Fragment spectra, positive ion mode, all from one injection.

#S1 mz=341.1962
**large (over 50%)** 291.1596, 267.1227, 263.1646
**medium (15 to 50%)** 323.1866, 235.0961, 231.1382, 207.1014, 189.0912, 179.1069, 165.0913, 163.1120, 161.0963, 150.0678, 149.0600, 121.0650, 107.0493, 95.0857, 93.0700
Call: Ion formula C18H29O6+; adduct and structure open. (p = 0.99). Retention 567 s.
Annotated peaks: 323.1866 C18H27O5+ (H2O lost); 291.1596 C17H23O4+ (CH6O2 lost); 267.1227 C14H19O5+ (C4H10O lost); 263.1646 C16H23O3+ (C2H6O3 lost); 231.1382 C15H19O2+ (C3H10O4 lost); 207.1014 C12H15O3+ (C6H14O3 lost); 179.1069 C11H15O2+ (C7H14O4 lost); 165.0913 C10H13O2+ (C8H16O4 lost); 163.1120 C11H15O+ (C7H14O5 lost); 161.0963 C11H13O+ (C7H16O5 lost); 150.0678 C9H10O2+•; 149.0600 C9H9O2+ (C9H20O4 lost); 121.0650 C8H9O+; 107.0493 C7H7O+; 95.0857 C7H11+; 93.0700 C7H9+

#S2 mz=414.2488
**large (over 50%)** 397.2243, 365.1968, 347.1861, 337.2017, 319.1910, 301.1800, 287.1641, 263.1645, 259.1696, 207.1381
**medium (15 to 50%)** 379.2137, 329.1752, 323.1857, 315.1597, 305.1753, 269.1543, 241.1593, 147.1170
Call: Ion C21H36NO7+, likely [M+NH4]+ of C21H32O7; structure open. (p = 0.99). Retention 576 s.
Annotated peaks: 365.1968 C20H29O6+ (CH7NO lost); 347.1861 C20H27O5+ (CH9NO2 lost); 337.2017 C19H29O5+ (C2H7NO2 lost); 329.1752 C20H25O4+ (CH11NO3 lost); 323.1857 C18H27O5+ (C3H9NO2 lost); 319.1910 C19H27O4+ (C2H9NO3 lost); 315.1597 C19H23O4+ (C2H13NO3 lost); 305.1753 C18H25O4+ (C3H11NO3 lost); 301.1800 C19H25O3+ (C2H11NO4 lost); 287.1641 C18H23O3+ (C3H13NO4 lost); 269.1543 C18H21O2+ (C3H15NO5 lost); 263.1645 C16H23O3+ (C5H13NO4 lost); 207.1381 C13H19O2+; 147.1170 C11H15+

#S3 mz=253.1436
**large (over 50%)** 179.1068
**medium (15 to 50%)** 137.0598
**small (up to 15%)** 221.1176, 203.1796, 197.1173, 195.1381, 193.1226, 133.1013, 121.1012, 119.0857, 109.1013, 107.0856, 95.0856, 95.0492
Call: Ion C14H21O4+, likely [M+H]+ of C14H20O4; structure open. (p = 0.87). Retention 580 s.
Annotated peaks: 221.1176 C13H17O3+ (CH4O lost); 197.1173 C11H17O3+ (C3H4O lost); 195.1381 C12H19O2+ (C2H2O2 lost); 179.1068 C11H15O2+ (C3H6O2 lost); 137.0598 C8H9O2+ (C6H12O2 lost); 109.1013 C8H13+ (C6H8O4 lost); 95.0856 C7H11+ (C7H10O4 lost); 95.0492 C6H7O+ (C8H14O3 lost)

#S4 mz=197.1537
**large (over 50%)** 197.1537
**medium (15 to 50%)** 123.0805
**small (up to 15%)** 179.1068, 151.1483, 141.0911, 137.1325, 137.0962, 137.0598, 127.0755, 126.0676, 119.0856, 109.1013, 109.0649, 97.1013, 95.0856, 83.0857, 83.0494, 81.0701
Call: Ion formula C12H21O2+; adduct and structure open. (p = 1.00). Retention 582 s.
Annotated peaks: 197.1537 C12H21O2+ (precursor); 151.1483 C11H19+ (CH2O2 lost); 141.0911 C8H13O2+ (C4H8 lost); 137.1325 C10H17+ (C2H4O2 lost); 137.0962 C9H13O+ (C3H8O lost); 127.0755 C7H11O2+ (C5H10 lost); 123.0805 C8H11O+ (C4H10O lost); 119.0856 C9H11+ (C3H10O2 lost); 109.1013 C8H13+ (C4H8O2 lost); 109.0649 C7H9O+ (C5H12O lost); 97.1013 C7H13+ (C5H8O2 lost); 95.0856 C7H11+ (C5H10O2 lost); 83.0857 C6H11+ (C6H10O2 lost); 83.0494 C5H7O+ (C7H14O lost); 81.0701 C6H9+ (C6H12O2 lost)

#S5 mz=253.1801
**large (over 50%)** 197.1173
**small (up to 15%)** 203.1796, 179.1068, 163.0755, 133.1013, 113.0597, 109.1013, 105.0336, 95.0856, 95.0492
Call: Ion C15H25O3+, likely [M+H]+ of C15H24O3; structure open. (p = 0.97). Retention 573 s.
Annotated peaks: 197.1173 C11H17O3+ (C4H8 lost); 179.1068 C11H15O2+ (C4H10O lost); 113.0597 C6H9O2+ (C9H16O lost); 105.0336 C7H5O+ (C8H20O2 lost); 95.0492 C6H7O+ (C9H18O2 lost)

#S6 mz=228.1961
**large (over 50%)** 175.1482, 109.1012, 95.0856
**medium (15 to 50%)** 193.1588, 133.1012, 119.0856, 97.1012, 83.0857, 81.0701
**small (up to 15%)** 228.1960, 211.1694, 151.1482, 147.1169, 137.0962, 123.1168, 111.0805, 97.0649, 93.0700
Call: Ion formula C13H26NO2+; adduct and structure open. Class: Fatty Acyls. (p = 1.00). Retention 564 s.
Annotated peaks: 228.1960 C13H26NO2+ (precursor); 211.1694 C13H23O2+ (NH3 lost); 193.1588 C13H21O+ (H2O + NH3 lost); 175.1482 C13H19+ (2 H2O + NH3 lost); 151.1482 C11H19+ (C2H7NO2 lost); 147.1169 C11H15+ (C2H11NO2 lost); 133.1012 C10H13+ (C3H13NO2 lost); 123.1168 C9H15+ (C4H11NO2 lost); 119.0856 C9H11+ (C4H15NO2 lost); 111.0805 C7H11O+ (C6H15NO lost); 109.1012 C8H13+ (C5H13NO2 lost); 97.1012 C7H13+ (C6H13NO2 lost); 97.0649 C6H9O+ (C7H17NO lost); 95.0856 C7H11+ (C6H15NO2 lost); 93.0700 C7H9+ (C6H17NO2 lost); 83.0857 C6H11+ (C7H15NO2 lost); 81.0701 C6H9+ (C7H17NO2 lost)

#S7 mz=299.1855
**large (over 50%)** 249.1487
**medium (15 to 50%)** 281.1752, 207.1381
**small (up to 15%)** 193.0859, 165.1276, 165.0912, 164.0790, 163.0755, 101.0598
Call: Tentative composition C16H27O5+. (p = 0.88). Retention 578 s.
Annotated peaks: 281.1752 C16H25O4+ (H2O lost); 249.1487 C15H21O3+ (CH6O2 lost); 207.1381 C13H19O2+ (C3H8O3 lost); 165.0912 C10H13O2+ (C6H14O3 lost)

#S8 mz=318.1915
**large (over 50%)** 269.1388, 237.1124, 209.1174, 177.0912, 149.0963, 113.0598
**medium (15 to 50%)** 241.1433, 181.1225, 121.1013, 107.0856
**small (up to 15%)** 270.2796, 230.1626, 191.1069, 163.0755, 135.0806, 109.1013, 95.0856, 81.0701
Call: Ion C15H28NO6+, likely [M+NH4]+ of C15H24O6; structure open. (p = 0.98). Retention 574 s.
Annotated peaks: 269.1388 C14H21O5+ (CH7NO lost); 241.1433 C13H21O4+ (C2H7NO2 lost); 237.1124 C13H17O4+ (C2H11NO2 lost); 209.1174 C12H17O3+ (C3H11NO3 lost); 191.1069 C12H15O2+ (C3H13NO4 lost); 181.1225 C11H17O2+ (C4H11NO4 lost); 163.0755 C10H11O2+ (C5H17NO4 lost); 149.0963 C10H13O+ (C5H15NO5 lost); 135.0806 C9H11O+ (C6H17NO5 lost); 121.1013 C9H13+ (C6H15NO6 lost); 113.0598 C6H9O2+; 109.1013 C8H13+; 107.0856 C8H11+; 95.0856 C7H11+; 81.0701 C6H9+

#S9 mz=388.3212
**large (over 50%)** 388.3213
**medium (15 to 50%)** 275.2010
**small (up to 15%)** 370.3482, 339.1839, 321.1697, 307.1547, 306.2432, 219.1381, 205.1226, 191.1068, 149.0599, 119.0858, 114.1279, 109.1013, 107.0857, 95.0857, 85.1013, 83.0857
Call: Ion formula C25H42NO2+; adduct and structure open. (p = 0.99). Retention 584 s.
Annotated peaks: 388.3213 C25H42NO2+ (precursor); 306.2432 C19H32NO2+ (C6H10 lost); 275.2010 C18H27O2+ (C7H15N lost); 219.1381 C14H19O2+ (C11H23N lost); 205.1226 C13H17O2+ (C12H25N lost); 191.1068 C12H15O2+ (C13H27N lost); 149.0599 C9H9O2+; 114.1279 C7H16N+; 109.1013 C8H13+; 107.0857 C8H11+; 95.0857 C7H11+; 85.1013 C6H13+; 83.0857 C6H11+

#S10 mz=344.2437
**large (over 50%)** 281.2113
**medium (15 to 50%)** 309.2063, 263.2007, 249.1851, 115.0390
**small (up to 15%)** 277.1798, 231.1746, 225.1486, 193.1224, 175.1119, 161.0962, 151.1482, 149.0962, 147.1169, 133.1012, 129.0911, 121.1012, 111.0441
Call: Ion formula C18H34NO5+; adduct and structure open. (p = 1.00). Retention 590 s.
Annotated peaks: 309.2063 C18H29O4+ (H2O + NH3 lost); 281.2113 C17H29O3+ (CH5NO2 lost); 277.1798 C17H25O3+ (CH9NO2 lost); 263.2007 C17H27O2+ (CH7NO3 lost); 249.1851 C16H25O2+ (C2H9NO3 lost); 231.1746 C16H23O+ (C2H11NO4 lost); 225.1486 C13H21O3+ (C5H13NO2 lost); 175.1119 C12H15O+ (C6H19NO4 lost); 161.0962 C11H13O+ (C7H21NO4 lost); 151.1482 C11H19+ (C7H15NO5 lost); 149.0962 C10H13O+ (C8H21NO4 lost); 147.1169 C11H15+ (C7H19NO5 lost); 133.1012 C10H13+; 129.0911 C7H13O2+; 121.1012 C9H13+; 115.0390 C5H7O3+; 111.0441 C6H7O2+

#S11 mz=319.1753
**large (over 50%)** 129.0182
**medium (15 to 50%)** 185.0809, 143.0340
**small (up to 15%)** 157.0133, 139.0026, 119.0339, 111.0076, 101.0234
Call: Ion C15H27O7+, likely [M+H]+ of C15H26O7; structure open. Class: Carboxylic acids and derivatives. (p = 1.00). Retention 591 s.
Candidates for C15H26O7 [M+H]+, with the chance of each: CCCCOC(=O)CC(O)(CC(=O)OCCCC)C(=O)OC (in silico) (0.12); CCCCOC(=O)CC(O)(CC(=O)OC)C(=O)OCCCC (in silico) (0.07); CCCCOC(CC(=O)OC)(CC(=O)OCCC)C(=O)OC (0.03); something else (0.78)
Annotated peaks: 185.0809 C9H13O4+ (C6H14O3 lost); 157.0133 C6H5O5+ (C9H22O2 lost); 143.0340 C6H7O4+ (C9H20O3 lost); 129.0182 C5H5O4+ (C10H22O3 lost); 111.0076 C5H3O3+; 101.0234 C4H5O3+

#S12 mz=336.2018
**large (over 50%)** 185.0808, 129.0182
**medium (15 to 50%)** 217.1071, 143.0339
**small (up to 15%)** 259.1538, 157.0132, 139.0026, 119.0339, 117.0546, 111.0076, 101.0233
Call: Ion C15H30NO7+, likely [M+NH4]+ of C15H26O7; structure open. Class: Carboxylic acids and derivatives. (p = 1.00). Retention 591 s.
Candidates for C15H26O7 [M+NH4]+, with the chance of each: CCCCOC(=O)CC(O)(CC(=O)OCCCC)C(=O)OC (in silico) (0.08); CCCCOC(=O)CC(O)(CC(=O)OC)C(=O)OCCCC (in silico) (0.04); something else (0.88)
Annotated peaks: 259.1538 C13H23O5+ (C2H7NO2 lost); 217.1071 C10H17O5+ (C5H13NO2 lost); 157.0132 C6H5O5+ (C9H25NO2 lost); 143.0339 C6H7O4+ (C9H23NO3 lost); 129.0182 C5H5O4+; 111.0076 C5H3O3+

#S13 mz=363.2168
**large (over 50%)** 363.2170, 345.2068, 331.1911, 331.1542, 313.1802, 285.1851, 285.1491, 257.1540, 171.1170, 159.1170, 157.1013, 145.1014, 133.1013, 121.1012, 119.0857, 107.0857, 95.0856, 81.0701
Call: Ion C21H31O5+, likely [M+H]+ of C21H30O5; structure open. (p = 0.87). Retention 575 s.
Annotated peaks: 363.2170 C21H31O5+ (precursor); 345.2068 C21H29O4+ (H2O lost); 331.1911 C20H27O4+ (CH4O lost); 313.1802 C20H25O3+ (CH6O2 lost); 285.1851 C19H25O2+ (C2H6O3 lost); 285.1491 C18H21O3+ (C3H10O2 lost); 257.1540 C17H21O2+ (C4H10O3 lost); 171.1170 C13H15+ (C8H16O5 lost); 159.1170 C12H15+; 157.1013 C12H13+; 145.1014 C11H13+; 133.1013 C10H13+; 121.1012 C9H13+; 119.0857 C9H11+; 107.0857 C8H11+; 95.0856 C7H11+; 81.0701 C6H9+

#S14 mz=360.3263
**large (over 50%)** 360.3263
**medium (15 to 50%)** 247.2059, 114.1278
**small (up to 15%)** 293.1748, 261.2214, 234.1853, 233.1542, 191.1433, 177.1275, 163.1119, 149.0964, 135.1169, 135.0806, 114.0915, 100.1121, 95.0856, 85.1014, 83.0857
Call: Ion C24H42NO+, likely [M+H]+ of C24H41NO; structure open. (p = 0.71). Retention 584 s.
Annotated peaks: 360.3263 C24H42NO+ (precursor); 261.2214 C18H29O+ (C6H13N lost); 247.2059 C17H27O+ (C7H15N lost); 234.1853 C15H24NO+ (C9H18 lost); 191.1433 C13H19O+ (C11H23N lost); 177.1275 C12H17O+ (C12H25N lost); 163.1119 C11H15O+ (C13H27N lost); 149.0964 C10H13O+; 135.1169 C10H15+; 135.0806 C9H11O+; 114.1278 C7H16N+; 114.0915 C6H12NO+; 100.1121 C6H14N+; 95.0856 C7H11+; 85.1014 C6H13+; 83.0857 C6H11+

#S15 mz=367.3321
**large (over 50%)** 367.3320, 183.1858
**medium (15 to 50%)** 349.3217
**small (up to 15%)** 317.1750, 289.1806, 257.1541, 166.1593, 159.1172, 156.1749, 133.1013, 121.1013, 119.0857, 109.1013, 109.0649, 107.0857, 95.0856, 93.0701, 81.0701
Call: Tentative composition C22H43N2O2+. (p = 0.51). Retention 569 s.
Annotated peaks: 367.3320 C22H43N2O2+ (precursor); 349.3217 C22H41N2O+ (H2O lost); 183.1858 C11H23N2+ (C11H20O2 lost); 166.1593 C11H20N+; 159.1172 C12H15+; 156.1749 C10H22N+; 133.1013 C10H13+; 121.1013 C9H13+; 119.0857 C9H11+; 109.1013 C8H13+; 109.0649 C7H9O+; 107.0857 C8H11+; 95.0856 C7H11+; 93.0701 C7H9+; 81.0701 C6H9+

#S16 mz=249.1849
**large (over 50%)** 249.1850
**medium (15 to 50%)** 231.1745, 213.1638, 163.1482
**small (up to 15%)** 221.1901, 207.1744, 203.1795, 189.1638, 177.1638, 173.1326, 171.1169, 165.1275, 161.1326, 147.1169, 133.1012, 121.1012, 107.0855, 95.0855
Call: Ion C16H25O2+, likely [M+H]+ of C16H24O2; structure open. (p = 0.77). Retention 598 s.
Annotated peaks: 249.1850 C16H25O2+ (precursor); 231.1745 C16H23O+ (H2O lost); 221.1901 C15H25O+ (CO lost); 213.1638 C16H21+ (2 H2O lost); 207.1744 C14H23O+ (C2H2O lost); 203.1795 C15H23+ (CH2O2 lost); 189.1638 C14H21+ (C2H4O2 lost); 177.1638 C13H21+ (C3H4O2 lost); 173.1326 C13H17+ (C3H8O2 lost); 171.1169 C13H15+ (C3H10O2 lost); 165.1275 C11H17O+ (C5H8O lost); 163.1482 C12H19+ (C4H6O2 lost); 161.1326 C12H17+ (C4H8O2 lost); 147.1169 C11H15+ (C5H10O2 lost); 133.1012 C10H13+ (C6H12O2 lost); 121.1012 C9H13+ (C7H12O2 lost); 107.0855 C8H11+ (C8H14O2 lost); 95.0855 C7H11+ (C9H14O2 lost)

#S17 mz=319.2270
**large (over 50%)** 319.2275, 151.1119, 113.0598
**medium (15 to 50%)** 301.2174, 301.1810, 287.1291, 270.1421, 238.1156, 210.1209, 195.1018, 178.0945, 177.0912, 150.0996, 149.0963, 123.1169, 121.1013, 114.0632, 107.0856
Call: Ion formula C20H31O3+; adduct and structure open. (p = 1.00). Retention 572 s.
Annotated peaks: 319.2275 C20H31O3+ (precursor); 301.2174 C20H29O2+ (H2O lost); 195.1018 C11H15O3+ (C9H16 lost); 177.0912 C11H13O2+ (C9H18O lost); 151.1119 C10H15O+ (C10H16O2 lost); 149.0963 C10H13O+ (C10H18O2 lost); 123.1169 C9H15+ (C11H16O3 lost); 121.1013 C9H13+ (C11H18O3 lost); 113.0598 C6H9O2+; 107.0856 C8H11+

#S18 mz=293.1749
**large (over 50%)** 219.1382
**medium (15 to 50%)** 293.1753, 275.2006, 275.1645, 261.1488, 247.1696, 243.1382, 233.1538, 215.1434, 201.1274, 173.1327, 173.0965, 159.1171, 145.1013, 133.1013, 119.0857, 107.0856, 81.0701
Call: Ion formula C17H25O4+; adduct and structure open. (p = 1.00). Retention 566 s.
Annotated peaks: 293.1753 C17H25O4+ (precursor); 275.1645 C17H23O3+ (H2O lost); 261.1488 C16H21O3+ (CH4O lost); 247.1696 C16H23O2+ (CH2O2 lost); 243.1382 C16H19O2+ (CH6O2 lost); 233.1538 C15H21O2+ (C2H4O2 lost); 219.1382 C14H19O2+ (C3H6O2 lost); 215.1434 C15H19O+ (C2H6O3 lost); 201.1274 C14H17O+ (C3H8O3 lost); 173.1327 C13H17+ (C4H8O4 lost); 173.0965 C12H13O+ (C5H12O3 lost); 159.1171 C12H15+ (C5H10O4 lost); 145.1013 C11H13+ (C6H12O4 lost); 133.1013 C10H13+ (C7H12O4 lost); 119.0857 C9H11+ (C8H14O4 lost); 107.0856 C8H11+ (C9H14O4 lost); 81.0701 C6H9+

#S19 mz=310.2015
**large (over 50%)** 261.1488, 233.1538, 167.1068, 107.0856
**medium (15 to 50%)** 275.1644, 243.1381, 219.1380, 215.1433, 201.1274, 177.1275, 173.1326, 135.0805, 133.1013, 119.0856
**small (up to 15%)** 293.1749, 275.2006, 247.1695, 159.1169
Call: Ion C17H28NO4+, likely [M+NH4]+ of C17H24O4; structure open. (p = 1.00). Retention 566 s.
Annotated peaks: 293.1749 C17H25O4+ (NH3 lost); 275.1644 C17H23O3+ (H2O + NH3 lost); 261.1488 C16H21O3+ (CH7NO lost); 247.1695 C16H23O2+ (CH5NO2 lost); 243.1381 C16H19O2+ (CH9NO2 lost); 233.1538 C15H21O2+ (C2H7NO2 lost); 219.1380 C14H19O2+ (C3H9NO2 lost); 215.1433 C15H19O+ (C2H9NO3 lost); 201.1274 C14H17O+ (C3H11NO3 lost); 177.1275 C12H17O+ (C5H11NO3 lost); 173.1326 C13H17+ (C4H11NO4 lost); 167.1068 C10H15O2+ (C7H13NO2 lost); 159.1169 C12H15+ (C5H13NO4 lost); 135.0805 C9H11O+ (C8H17NO3 lost); 133.1013 C10H13+ (C7H15NO4 lost); 119.0856 C9H11+ (C8H17NO4 lost); 107.0856 C8H11+

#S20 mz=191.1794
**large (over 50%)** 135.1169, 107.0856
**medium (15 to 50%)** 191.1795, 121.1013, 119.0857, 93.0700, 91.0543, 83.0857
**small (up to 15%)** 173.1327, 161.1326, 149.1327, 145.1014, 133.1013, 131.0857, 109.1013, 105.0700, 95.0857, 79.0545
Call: Ion formula C14H23+; adduct and structure open. May be an in-source fragment. (p = 1.00). Retention 587 s.
Annotated peaks: 191.1795 C14H23+ (precursor); 161.1326 C12H17+ (C2H6 lost); 149.1327 C11H17+ (C3H6 lost); 135.1169 C10H15+ (C4H8 lost); 133.1013 C10H13+ (C4H10 lost); 121.1013 C9H13+ (C5H10 lost); 119.0857 C9H11+ (C5H12 lost); 109.1013 C8H13+ (C6H10 lost); 107.0856 C8H11+ (C6H12 lost); 105.0700 C8H9+ (C6H14 lost); 95.0857 C7H11+ (C7H12 lost); 93.0700 C7H9+ (C7H14 lost); 91.0543 C7H7+ (C7H16 lost); 83.0857 C6H11+ (C8H12 lost); 79.0545 C6H7+ (C8H16 lost)

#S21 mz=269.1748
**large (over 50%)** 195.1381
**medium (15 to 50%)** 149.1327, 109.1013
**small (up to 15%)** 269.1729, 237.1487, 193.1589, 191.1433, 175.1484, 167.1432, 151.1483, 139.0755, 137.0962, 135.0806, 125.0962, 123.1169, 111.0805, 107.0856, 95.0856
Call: Ion C15H25O4+, likely [M+H]+ of C15H24O4; structure open. (p = 0.91). Retention 593 s.
Annotated peaks: 269.1729 C15H25O4+ (precursor); 237.1487 C14H21O3+ (CH4O lost); 195.1381 C12H19O2+ (C3H6O2 lost); 193.1589 C13H21O+ (C2H4O3 lost); 191.1433 C13H19O+ (C2H6O3 lost); 175.1484 C13H19+ (C2H6O4 lost); 167.1432 C11H19O+ (C4H6O3 lost); 151.1483 C11H19+ (C4H6O4 lost); 149.1327 C11H17+ (C4H8O4 lost); 139.0755 C8H11O2+ (C7H14O2 lost); 137.0962 C9H13O+ (C6H12O3 lost); 135.0806 C9H11O+ (C6H14O3 lost); 125.0962 C8H13O+ (C7H12O3 lost); 109.1013 C8H13+ (C7H12O4 lost); 107.0856 C8H11+ (C7H14O4 lost); 95.0856 C7H11+ (C8H14O4 lost)

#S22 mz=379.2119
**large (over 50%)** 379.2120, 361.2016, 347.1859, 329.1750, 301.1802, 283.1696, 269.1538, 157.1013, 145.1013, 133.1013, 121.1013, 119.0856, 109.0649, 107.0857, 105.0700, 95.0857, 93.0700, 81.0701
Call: Ion formula C21H31O6+; adduct and structure open. (p = 1.00). Retention 563 s.
Annotated peaks: 379.2120 C21H31O6+ (precursor); 361.2016 C21H29O5+ (H2O lost); 347.1859 C20H27O5+ (CH4O lost); 329.1750 C20H25O4+ (CH6O2 lost); 301.1802 C19H25O3+ (C2H6O3 lost); 283.1696 C19H23O2+ (C2H8O4 lost); 269.1538 C18H21O2+ (C3H10O4 lost); 157.1013 C12H13+; 145.1013 C11H13+; 133.1013 C10H13+; 121.1013 C9H13+; 119.0856 C9H11+; 109.0649 C7H9O+; 107.0857 C8H11+; 105.0700 C8H9+; 95.0857 C7H11+; 93.0700 C7H9+; 81.0701 C6H9+

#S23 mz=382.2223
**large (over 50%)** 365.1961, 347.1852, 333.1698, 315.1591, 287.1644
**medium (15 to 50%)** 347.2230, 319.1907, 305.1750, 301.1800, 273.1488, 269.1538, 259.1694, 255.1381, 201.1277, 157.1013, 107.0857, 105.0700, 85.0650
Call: Ion C20H32NO6+, likely [M+NH4]+ of C20H28O6; structure open. (p = 0.96). Retention 563 s.
Annotated peaks: 365.1961 C20H29O6+ (NH3 lost); 347.1852 C20H27O5+ (H2O + NH3 lost); 333.1698 C19H25O5+ (CH7NO lost); 319.1907 C19H27O4+ (CH5NO2 lost); 315.1591 C19H23O4+ (CH9NO2 lost); 305.1750 C18H25O4+ (C2H7NO2 lost); 301.1800 C19H25O3+ (CH7NO3 lost); 287.1644 C18H23O3+ (C2H9NO3 lost); 273.1488 C17H21O3+ (C3H11NO3 lost); 269.1538 C18H21O2+ (C2H11NO4 lost); 259.1694 C17H23O2+ (C3H9NO4 lost); 255.1381 C17H19O2+ (C3H13NO4 lost); 201.1277 C14H17O+ (C6H15NO5 lost); 157.1013 C12H13+; 107.0857 C8H11+; 105.0700 C8H9+; 85.0650 C5H9O+

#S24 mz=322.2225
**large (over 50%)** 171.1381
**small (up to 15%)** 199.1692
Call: Ion formula C15H32NO6+; adduct and structure open. (p = 1.00). Retention 600 s.
Annotated peaks: 199.1692 C12H23O2+ (C3H9NO4 lost); 171.1381 C10H19O2+ (C5H13NO4 lost)

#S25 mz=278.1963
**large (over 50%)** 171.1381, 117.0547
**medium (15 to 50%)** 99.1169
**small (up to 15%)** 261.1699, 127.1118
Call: Ion C13H28NO5+, likely [M+NH4]+ of C13H24O5; structure open. (p = 0.98). Retention 600 s.
Annotated peaks: 261.1699 C13H25O5+ (NH3 lost); 171.1381 C10H19O2+ (C3H9NO3 lost); 127.1118 C8H15O+ (C5H13NO4 lost); 117.0547 C5H9O3+ (C8H19NO2 lost); 99.1169 C7H15+ (C6H13NO5 lost)

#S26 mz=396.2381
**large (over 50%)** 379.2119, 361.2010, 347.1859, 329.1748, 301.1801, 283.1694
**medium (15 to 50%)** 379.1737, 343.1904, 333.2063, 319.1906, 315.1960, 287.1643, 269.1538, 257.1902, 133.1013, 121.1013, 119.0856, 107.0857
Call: Ion C21H34NO6+, likely [M+NH4]+ of C21H30O6; structure open. (p = 0.95). Retention 575 s.
Annotated peaks: 379.2119 C21H31O6+ (NH3 lost); 361.2010 C21H29O5+ (H2O + NH3 lost); 347.1859 C20H27O5+ (CH7NO lost); 343.1904 C21H27O4+ (2 H2O + NH3 lost); 333.2063 C20H29O4+ (CH5NO2 lost); 329.1748 C20H25O4+ (CH9NO2 lost); 319.1906 C19H27O4+ (C2H7NO2 lost); 315.1960 C20H27O3+ (CH7NO3 lost); 301.1801 C19H25O3+ (C2H9NO3 lost); 287.1643 C18H23O3+ (C3H11NO3 lost); 283.1694 C19H23O2+ (C2H11NO4 lost); 269.1538 C18H21O2+ (C3H13NO4 lost); 257.1902 C18H25O+ (C3H9NO5 lost); 133.1013 C10H13+; 121.1013 C9H13+; 119.0856 C9H11+; 107.0857 C8H11+

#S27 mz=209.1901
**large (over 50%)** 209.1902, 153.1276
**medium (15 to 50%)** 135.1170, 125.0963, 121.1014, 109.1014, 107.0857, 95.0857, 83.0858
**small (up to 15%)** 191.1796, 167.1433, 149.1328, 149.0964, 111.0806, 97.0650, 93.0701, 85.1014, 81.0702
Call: Ion formula C14H25O+; adduct and structure open. (p = 1.00). Retention 576 s.
Annotated peaks: 209.1902 C14H25O+ (precursor); 191.1796 C14H23+ (H2O lost); 167.1433 C11H19O+ (C3H6 lost); 153.1276 C10H17O+ (C4H8 lost); 149.1328 C11H17+ (C3H8O lost); 135.1170 C10H15+ (C4H10O lost); 125.0963 C8H13O+ (C6H12 lost); 121.1014 C9H13+ (C5H12O lost); 111.0806 C7H11O+ (C7H14 lost); 109.1014 C8H13+ (C6H12O lost); 107.0857 C8H11+ (C6H14O lost); 97.0650 C6H9O+ (C8H16 lost); 95.0857 C7H11+ (C7H14O lost); 93.0701 C7H9+ (C7H16O lost); 85.1014 C6H13+ (C8H12O lost); 83.0858 C6H11+ (C8H14O lost); 81.0702 C6H9+ (C8H16O lost)

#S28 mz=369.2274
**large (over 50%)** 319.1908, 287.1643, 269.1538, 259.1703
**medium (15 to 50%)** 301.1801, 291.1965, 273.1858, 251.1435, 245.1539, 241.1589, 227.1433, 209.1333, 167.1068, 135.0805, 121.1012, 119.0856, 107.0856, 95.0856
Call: Ion C20H33O6+, likely [M+H]+ of C20H32O6; structure open. (p = 0.95). Retention 583 s.
Annotated peaks: 319.1908 C19H27O4+ (CH6O2 lost); 301.1801 C19H25O3+ (CH8O3 lost); 291.1965 C18H27O3+ (C2H6O3 lost); 287.1643 C18H23O3+ (C2H10O3 lost); 273.1858 C18H25O2+ (C2H8O4 lost); 269.1538 C18H21O2+ (C2H12O4 lost); 259.1703 C17H23O2+ (C3H10O4 lost); 251.1435 C18H19O+ (C2H14O5 lost); 241.1589 C17H21O+ (C3H12O5 lost); 167.1068 C10H15O2+; 135.0805 C9H11O+; 121.1012 C9H13+; 119.0856 C9H11+; 107.0856 C8H11+; 95.0856 C7H11+

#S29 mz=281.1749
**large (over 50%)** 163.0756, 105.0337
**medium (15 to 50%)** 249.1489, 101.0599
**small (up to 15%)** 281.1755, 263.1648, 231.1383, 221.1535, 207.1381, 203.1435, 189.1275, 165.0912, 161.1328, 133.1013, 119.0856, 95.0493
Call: Ion formula C16H25O4+; adduct and structure open. (p = 1.00). Retention 578 s.
Annotated peaks: 281.1755 C16H25O4+ (precursor); 249.1489 C15H21O3+ (CH4O lost); 231.1383 C15H19O2+ (CH6O2 lost); 221.1535 C14H21O2+ (C2H4O2 lost); 207.1381 C13H19O2+ (C3H6O2 lost); 203.1435 C14H19O+ (C2H6O3 lost); 165.0912 C10H13O2+ (C6H12O2 lost); 163.0756 C10H11O2+ (C6H14O2 lost); 105.0337 C7H5O+ (C9H20O3 lost); 101.0599 C5H9O2+ (C11H16O2 lost)

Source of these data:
Source given for the study: environmental samples
MS platform: Q Exactive
Study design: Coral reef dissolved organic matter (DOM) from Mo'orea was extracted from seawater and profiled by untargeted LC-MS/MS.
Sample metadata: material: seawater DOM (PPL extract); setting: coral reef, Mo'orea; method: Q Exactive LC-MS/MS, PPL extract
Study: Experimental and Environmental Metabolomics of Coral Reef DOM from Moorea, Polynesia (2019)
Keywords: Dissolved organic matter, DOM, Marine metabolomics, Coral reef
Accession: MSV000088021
